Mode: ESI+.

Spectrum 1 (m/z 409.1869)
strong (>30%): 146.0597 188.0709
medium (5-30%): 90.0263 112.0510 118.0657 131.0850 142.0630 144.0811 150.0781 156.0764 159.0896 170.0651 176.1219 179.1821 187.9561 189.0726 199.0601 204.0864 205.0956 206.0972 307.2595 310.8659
The ion is C22H25N4O4+. Observed at 2.6 min.
Fragment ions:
  205.0956 = C11H13N2O2+
  199.0601 = C10H7N4O+
  188.0709 = C11H10NO2+
  156.0764 = C6H10N3O2+
  150.0781 = C8H10N2O+•
  146.0597 = C9H8NO+
  144.0811 = C10H10N+
  131.0850 = C10H11+
  118.0657 = C8H8N+
  112.0510 = C4H6N3O+
Chance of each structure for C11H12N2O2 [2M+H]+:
  Tryptophan, NC(Cc1c[nH]c2ccccc12)C(=O)O 0.30
  2-amino-3-(1H-indol-4-yl)propanoic acid, NC(Cc1cccc2[nH]ccc12)C(=O)O 0.03
  something else 0.67

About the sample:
Species named by the depositors: Pseudomonas aeruginosa group
Instrument: maXis
This injection: material: sputum culture in artificial CF medium; setting: pH 6.5
Study: WinCF pH Experiments
